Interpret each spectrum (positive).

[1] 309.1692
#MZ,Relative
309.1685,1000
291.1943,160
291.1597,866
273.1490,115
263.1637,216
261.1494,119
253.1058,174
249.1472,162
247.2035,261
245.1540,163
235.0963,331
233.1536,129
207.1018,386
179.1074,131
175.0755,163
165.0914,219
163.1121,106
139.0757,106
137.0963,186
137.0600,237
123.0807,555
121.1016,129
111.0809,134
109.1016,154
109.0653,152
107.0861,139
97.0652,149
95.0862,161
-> Unassigned. Retention 8.5 min.

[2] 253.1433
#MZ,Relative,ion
253.1432,296,C14H21O4+ (precursor)
235.1672,98,
235.1328,1000,C14H19O3+ loss of H2O
217.1585,65,
195.1381,110,C12H19O2+ loss of C2H2O2
193.1218,54,
177.1274,362,C12H17O+ loss of C2H4O3
175.1480,52,C13H19+ loss of CH2O4
169.0858,59,C9H13O3+ loss of C5H8O
167.1431,125,C11H19O+ loss of C3H2O3
159.1168,261,C12H15+ loss of C2H6O4
149.1325,764,C11H17+
137.0961,179,
135.1169,97,C10H15+
133.1013,55,C10H13+
123.1170,60,C9H15+
123.0806,127,
121.1014,231,
119.0858,98,C9H11+
111.0808,92,C7H11O+
109.1015,389,C8H13+
109.0651,195,C7H9O+
107.0858,156,C8H11+
95.0860,102,C7H11+
93.0704,75,C7H9+
85.0290,91,C4H5O2+
83.0861,62,C6H11+
81.0705,70,C6H9+
-> The ion is C14H21O4+. (p = 1.00). Retention 8.4 min.

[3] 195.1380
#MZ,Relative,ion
195.1380,1000,C12H19O2+ (precursor)
177.1274,175,C12H17O+ loss of H2O
177.0915,94,
167.1430,187,C11H19O+ loss of CO
159.1169,179,C12H15+ loss of 2 H2O
153.1273,104,C10H17O+ loss of C2H2O
153.0911,369,C9H13O2+ loss of C3H6
149.1324,188,C11H17+ loss of CH2O2
149.0961,118,C10H13O+ loss of C2H6O
139.0755,603,C8H11O2+ loss of C4H8
138.0666,91,
137.0963,338,
135.1170,233,C10H15+ loss of C2H4O2
135.0804,167,C9H11O+ loss of C3H8O
127.0755,451,C7H11O2+ loss of C5H8
125.0959,86,C8H13O+ loss of C4H6O
121.1014,267,
119.0858,116,C9H11+ loss of C3H8O2
111.0808,421,C7H11O+ loss of C5H8O
109.1015,257,C8H13+ loss of C4H6O2
109.0653,140,C7H9O+ loss of C5H10O
107.0858,286,C8H11+ loss of C4H8O2
97.0653,94,C6H9O+ loss of C6H10O
95.0862,162,C7H11+
93.0703,221,C7H9+
89.0601,63,
83.0861,98,C6H11+
81.0706,91,C6H9+
-> The ion is C12H19O2+. (p = 1.00). Retention 8.6 min.

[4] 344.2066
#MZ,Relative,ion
327.1798,50,
309.1697,218,C17H25O5+ loss of H2O + NH3
291.1591,74,C17H23O4+ loss of 2 H2O + NH3
281.1748,85,C16H25O4+ loss of CH5NO2
253.1070,125,
241.2355,974,
240.2321,276,
235.0965,76,
225.1122,53,C12H17O4+
209.1536,273,C13H21O2+
207.1015,59,
181.1586,45,C12H21O+
179.1067,37,
169.0861,59,C9H13O3+
153.0910,1000,C9H13O2+
151.0755,80,C9H11O2+
139.0753,35,
125.0962,51,C8H13O+
123.0807,234,
111.0808,80,C7H11O+
109.1015,53,C8H13+
109.0651,141,C7H9O+
107.0859,58,C8H11+
101.0238,160,C4H5O3+
99.0445,52,C5H7O2+
97.0652,64,C6H9O+
95.0860,48,C7H11+
81.0705,35,
-> The ion is C17H30NO6+. (p = 1.00). Retention 8.5 min.

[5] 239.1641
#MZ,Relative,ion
239.1638,41,C14H23O3+ (precursor)
221.1496,26,
221.1172,236,
203.1428,37,
185.1327,27,
181.1224,56,C11H17O2+ loss of C3H6O
165.0548,49,
163.1118,104,C11H15O+ loss of C3H8O2
161.1326,28,
145.1011,33,
139.1118,54,C9H15O+
137.0598,49,C8H9O2+
123.0806,1000,
121.1014,243,
119.0859,22,
109.1015,20,
109.0652,20,
101.0601,107,C5H9O2+
97.0652,24,
95.0859,22,
-> The ion is C14H23O3+. (p = 0.97). Retention 8.5 min.

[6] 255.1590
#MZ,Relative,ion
255.1591,131,C14H23O4+ (precursor)
237.1486,26,
199.0965,40,C10H15O4+ loss of C4H8
195.1380,1000,C12H19O2+ loss of C2H4O2
193.1587,38,
191.1431,44,C13H19O+ loss of CH2O2 + H2O
181.0858,21,
177.1274,23,
175.1482,24,
167.1430,89,C11H19O+ loss of C3H4O3
153.0910,34,
151.1482,125,C11H19+
151.1120,25,
149.1325,124,C11H17+
139.0754,129,C8H11O2+
137.0962,91,
135.1169,26,
135.0805,40,C9H11O+
125.0963,48,C8H13O+
123.1170,27,
123.0806,44,
121.1014,28,
111.0808,40,
109.1015,190,C8H13+
107.0859,35,
97.0653,31,
95.0860,73,C7H11+
83.0498,91,C5H7O+
-> The ion is C14H23O4+. (p = 0.99). Retention 8.3 min.

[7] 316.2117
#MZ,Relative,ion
281.1747,339,C16H25O4+ loss of H2O + NH3
263.2004,321,
263.1645,123,C16H23O3+ loss of 2 H2O + NH3
253.1793,119,
225.1122,224,
215.0912,188,C10H15O5+
197.1173,271,C11H17O3+
181.1587,179,C12H21O+
179.1066,293,
169.1224,143,C10H17O2+
165.0908,173,C10H13O2+
155.1067,884,C9H15O2+
155.0704,144,C8H11O3+
151.1119,159,C10H15O+
141.0548,311,C7H9O3+
139.0753,104,C8H11O2+
137.0962,316,
125.0965,116,C8H13O+
123.1173,164,C9H15+
123.0807,351,
121.1013,185,
113.0602,156,C6H9O2+
111.0807,136,C7H11O+
111.0444,151,C6H7O2+
109.1015,638,C8H13+
107.0855,157,C8H11+
97.0653,1000,C6H9O+
95.0860,590,C7H11+
-> Ion C16H30NO5+, likely [M+NH4]+ of C16H26O5; structure open. (p = 0.98). Retention 8.5 min.

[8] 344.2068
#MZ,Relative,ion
309.1695,25,
291.1591,27,
281.1745,66,
253.1069,69,
235.0965,51,
209.1536,187,C13H21O2+
207.1017,30,
195.1379,22,
181.1587,35,
153.0910,1000,C9H13O2+
125.0963,33,
123.0806,29,
111.0808,44,C7H11O+
109.0651,39,
107.0859,39,
101.0238,143,C4H5O3+
-> Ion C17H30NO6+, likely [M+NH4]+ of C17H26O6; structure open. (p = 0.99). Retention 8.3 min.

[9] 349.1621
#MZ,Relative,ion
349.1623,1000,C17H26NaO6+ (precursor)
331.1898,47,
331.1528,42,C17H24NaO5+ loss of H2O
303.1573,23,C16H24NaO4+ loss of CH2O2
291.1573,49,C15H24NaO4+ loss of C2H2O2
289.1418,65,C15H22NaO4+ loss of C2H4O2
261.1837,33,C15H26NaO2+ loss of C2O4
247.0491,31,
235.0941,290,C11H16NaO4+
231.0984,25,
195.0998,24,C9H16NaO3+
153.0912,25,C9H13O2+
137.0965,23,
137.0586,20,C6H10NaO2+
125.0962,20,C8H13O+
125.0600,22,C7H9O2+
123.0809,65,
123.0419,81,C5H8NaO2+
121.1017,21,
119.0861,20,C9H11+
115.0757,36,C6H11O2+
111.0810,19,C7H11O+
109.1018,32,C8H13+
109.0650,23,C7H9O+
107.0860,29,C8H11+
97.0653,42,C6H9O+
95.0861,24,C7H11+
82.9457,20,
-> Ion C17H26NaO6+, likely [M+Na]+ of C17H26O6; structure open. (p = 0.93). Retention 8.2 min.

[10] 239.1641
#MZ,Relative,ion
239.1642,36,C14H23O3+ (precursor)
221.1531,39,
221.1176,25,
203.1432,34,
185.1323,27,
181.1223,69,C11H17O2+ loss of C3H6O
179.1070,28,
165.0546,60,
163.1118,110,C11H15O+ loss of C3H8O2
161.1325,30,
145.1012,37,
139.1118,57,C9H15O+
123.0807,1000,
121.1014,264,
119.0857,26,
109.1017,23,
107.0859,23,
101.0602,111,C5H9O2+
97.0652,28,
95.0860,27,
93.0704,21,
-> The ion is C14H23O3+. (p = 0.97). Retention 8.3 min.

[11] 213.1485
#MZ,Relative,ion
195.1381,381,C12H19O2+ loss of H2O
195.1016,73,
177.1276,68,C12H17O+ loss of 2 H2O
167.1431,179,C11H19O+ loss of CH2O2
153.0910,90,C9H13O2+ loss of C3H8O
151.1483,66,C11H19+ loss of CH2O3
149.1325,107,C11H17+ loss of CH2O2 + H2O
149.0961,68,C10H13O+ loss of C2H8O2
141.0910,1000,C8H13O2+ loss of C4H8O
139.0755,108,C8H11O2+ loss of C4H10O
137.0962,106,
135.1169,87,C10H15+ loss of C2H6O3
127.0754,212,C7H11O2+ loss of C5H10O
125.0963,124,C8H13O+ loss of C4H8O2
123.0806,99,
121.1013,152,
115.0757,91,C6H11O2+ loss of C6H10O
111.0808,329,C7H11O+
109.1016,207,C8H13+
109.0653,152,C7H9O+
107.0859,171,C8H11+
99.0809,459,C6H11O+
97.0652,136,C6H9O+
95.0861,121,C7H11+
93.0705,93,C7H9+
88.0763,110,
83.0861,125,C6H11+
81.0706,62,C6H9+
-> The ion is C12H21O3+. (p = 1.00). Retention 8.5 min.

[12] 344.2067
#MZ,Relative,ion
327.1801,27,
309.1697,85,C17H25O5+ loss of H2O + NH3
291.1589,33,
281.1748,84,C16H25O4+ loss of CH5NO2
253.1070,76,
235.0966,50,
225.1122,24,
209.1536,175,C13H21O2+
207.1017,34,
181.1589,31,
179.1063,22,
169.0859,29,
169.0496,25,
165.0909,22,
155.1068,20,
153.0910,1000,C9H13O2+
151.0755,33,
125.0962,37,
123.0806,98,
123.0443,24,
111.0807,59,C7H11O+
109.1014,24,
109.0651,80,C7H9O+
107.0859,48,C8H11+
101.0238,147,C4H5O3+
99.0445,41,C5H7O2+
97.0652,35,
95.0860,27,
-> Ion C17H30NO6+, likely [M+NH4]+ of C17H26O6; structure open. (p = 0.98). Retention 8.4 min.

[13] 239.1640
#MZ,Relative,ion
203.1430,29,
185.1325,26,
181.1224,59,C11H17O2+ loss of C3H6O
163.1118,96,C11H15O+ loss of C3H8O2
161.1325,23,
145.1012,32,
139.1117,57,C9H15O+
123.0806,1000,
121.1014,229,
101.0601,114,C5H9O2+
-> The ion is C14H23O3+. (p = 0.97). Retention 8.4 min.

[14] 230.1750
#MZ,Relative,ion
213.1485,952,C12H21O3+ loss of NH3
195.1380,68,C12H19O2+ loss of H2O + NH3
157.0859,25,
153.1274,27,
145.0860,23,
141.0910,1000,C8H13O2+ loss of C4H11NO
139.0753,30,
129.0911,107,C7H13O2+
127.0755,99,C7H11O2+
125.1327,25,
115.0756,46,C6H11O2+
111.0808,70,C7H11O+
109.0651,78,C7H9O+
99.0809,243,C6H11O+
97.0653,70,C6H9O+
87.0810,47,C5H11O+
83.0862,39,
81.0705,20,
-> Ion C12H24NO3+, likely [M+NH4]+ of C12H20O3; structure open. (p = 0.94). Retention 8.4 min.

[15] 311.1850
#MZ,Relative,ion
311.1846,270,C17H27O5+ (precursor)
293.1749,282,C17H25O4+ loss of H2O
265.1797,395,C16H25O3+ loss of CH2O2
255.1227,170,C13H19O5+ loss of C4H8
247.1695,71,C16H23O2+ loss of CH2O2 + H2O
237.1121,751,C13H17O4+ loss of C4H10O
219.1741,51,C15H23O+ loss of C2H4O4
219.1014,41,
217.1218,35,
209.1173,1000,C12H17O3+
191.1069,92,C12H15O2+
181.1223,69,C11H17O2+
163.1118,98,C11H15O+
153.0546,36,
149.0959,27,
141.0909,27,
139.0755,40,C8H11O2+
137.0961,31,
135.1169,27,
127.0756,56,C7H11O2+
125.0600,30,
123.0807,110,
121.1014,44,
111.0808,33,
109.1016,38,
107.0497,35,
97.0653,47,C6H9O+
95.0860,34,
-> The ion is C17H27O5+. (p = 0.94). Retention 8.4 min.

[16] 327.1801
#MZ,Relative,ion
327.1788,89,C17H27O6+ (precursor)
309.1699,187,C17H25O5+ loss of H2O
291.1588,88,
263.1642,102,C16H23O3+ loss of CH2O2 + H2O
253.1066,286,
235.0963,227,
225.1124,227,C12H17O4+
213.1117,157,
209.1537,1000,C13H21O2+
207.1019,198,C12H15O3+
195.1018,396,C11H15O3+
169.0861,119,C9H13O3+
167.1066,106,C10H15O2+
153.0910,108,C9H13O2+
149.0962,107,C10H13O+
139.0754,103,C8H11O2+
137.0964,95,
125.0962,105,C8H13O+
123.0806,390,
121.1015,115,
111.0807,138,C7H11O+
109.1017,122,C8H13+
109.0652,363,C7H9O+
107.0860,144,C8H11+
99.0445,100,C5H7O2+
97.0654,192,C6H9O+
95.0860,108,C7H11+
81.0705,120,C6H9+
-> The ion is C17H27O6+. (p = 0.99). Retention 8.2 min.

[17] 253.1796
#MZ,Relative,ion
253.1803,1000,C15H25O3+ (precursor)
235.1687,176,
235.1328,374,
197.1174,116,C11H17O3+ loss of C4H8
195.1381,215,C12H19O2+ loss of C3H6O
193.1224,143,C12H17O2+ loss of C3H8O
177.1275,342,C12H17O+ loss of C3H8O2
167.1431,129,C11H19O+ loss of C4H6O2
159.1172,162,C12H15+ loss of C3H10O3
153.0911,97,C9H13O2+
149.1326,465,C11H17+
147.1167,91,C11H15+
137.0961,209,
135.1169,151,C10H15+
133.1014,112,C10H13+
123.1171,132,C9H15+
123.0807,254,
121.1014,230,
119.0859,121,C9H11+
111.0809,112,C7H11O+
109.1016,334,C8H13+
109.0652,119,C7H9O+
107.0859,190,C8H11+
97.0653,100,C6H9O+
95.0861,179,C7H11+
93.0704,90,C7H9+
83.0861,99,C6H11+
81.0705,109,C6H9+
-> The ion is C15H25O3+. (p = 1.00). Retention 8.5 min.

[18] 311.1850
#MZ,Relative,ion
311.1847,456,C17H27O5+ (precursor)
293.1745,400,
275.1651,131,C17H23O3+ loss of 2 H2O
265.1801,678,C16H25O3+ loss of CH2O2
255.1229,465,C13H19O5+ loss of C4H8
247.1698,123,C16H23O2+ loss of CH2O2 + H2O
237.1123,899,C13H17O4+ loss of C4H10O
225.1124,234,C12H17O4+ loss of C5H10O
219.1018,127,
209.1173,1000,C12H17O3+
191.1068,203,C12H15O2+
165.0912,188,C10H13O2+
163.1117,187,C11H15O+
153.0547,497,C8H9O3+
139.0755,135,C8H11O2+
137.0963,208,
135.0444,129,C8H7O2+
123.0807,412,
121.1015,193,
119.0857,125,C9H11+
111.0809,155,C7H11O+
109.1015,172,C8H13+
109.0653,184,C7H9O+
107.0859,129,C8H11+
107.0497,123,C7H7O+
97.0653,263,C6H9O+
95.0860,143,C7H11+
95.0497,162,C6H7O+
-> The ion is C17H27O5+. (p = 0.98). Retention 8.5 min.

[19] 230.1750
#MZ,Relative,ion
213.1485,955,C12H21O3+ loss of NH3
195.1379,75,C12H19O2+ loss of H2O + NH3
157.0865,23,
155.0703,24,
153.1274,29,
145.0859,23,
141.0910,1000,C8H13O2+ loss of C4H11NO
139.0756,24,
129.0912,116,C7H13O2+
127.0756,94,C7H11O2+
125.1327,21,
115.0756,52,C6H11O2+
111.0809,65,C7H11O+
109.0651,85,C7H9O+
99.0809,254,C6H11O+
97.0653,82,C6H9O+
87.0810,55,C5H11O+
83.0862,43,C6H11+
81.0706,24,
-> Ion C12H24NO3+, likely [M+NH4]+ of C12H20O3; structure open. (p = 0.94). Retention 8.5 min.

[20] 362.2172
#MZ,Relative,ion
157.0860,249,C8H13O3+
115.0757,99,C6H11O2+
99.0445,1000,C5H7O2+
97.0653,281,C6H9O+
-> The ion is C17H32NO7+. (p = 0.97). Retention 8.5 min.

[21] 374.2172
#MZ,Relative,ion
333.1685,70,
169.0860,434,C9H13O3+
157.0860,127,C8H13O3+
155.1068,675,C9H15O2+
153.0912,83,C9H13O2+
151.0758,38,
141.0911,56,C8H13O2+
137.0962,131,
135.0807,37,
127.0758,50,C7H11O2+
125.0963,49,C8H13O+
123.1171,47,C9H15+
123.0805,97,
121.1015,41,
115.0759,82,C6H11O2+
113.0601,162,C6H9O2+
111.0809,170,C7H11O+
109.1015,475,C8H13+
109.0651,231,C7H9O+
107.0861,53,C8H11+
99.0809,55,C6H11O+
99.0446,664,C5H7O2+
97.0653,1000,C6H9O+
95.0861,471,C7H11+
93.0705,41,C7H9+
85.0654,43,C5H9O+
83.0863,37,
81.0705,58,C6H9+
-> The ion is C18H32NO7+. (p = 0.96). Retention 8.5 min.

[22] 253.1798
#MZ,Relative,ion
253.1798,1000,C15H25O3+ (precursor)
235.1684,146,
235.1329,415,
217.1588,91,C15H21O+ loss of 2 H2O
197.1172,105,C11H17O3+ loss of C4H8
195.1381,147,C12H19O2+ loss of C3H6O
193.1222,103,C12H17O2+ loss of C3H8O
177.1274,435,C12H17O+ loss of C3H8O2
169.0859,96,C9H13O3+ loss of C6H12
167.1432,124,C11H19O+ loss of C4H6O2
159.1168,260,C12H15+ loss of C3H10O3
149.1325,900,C11H17+
137.0961,255,
135.1170,144,C10H15+
133.1013,81,C10H13+
127.0755,85,C7H11O2+
123.1170,95,C9H15+
123.0807,219,
121.1014,303,
119.0858,157,C9H11+
111.0808,139,C7H11O+
109.1016,470,C8H13+
109.0652,175,C7H9O+
107.0859,208,C8H11+
95.0861,149,C7H11+
93.0703,89,C7H9+
85.0290,112,C4H5O2+
81.0705,87,C6H9+
-> Ion C15H25O3+, likely [M+H]+ of C15H24O3; structure open. (p = 0.86). Retention 8.3 min.

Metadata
MS platform: Q Exactive
Method: positive mode
Run type: blank
Title: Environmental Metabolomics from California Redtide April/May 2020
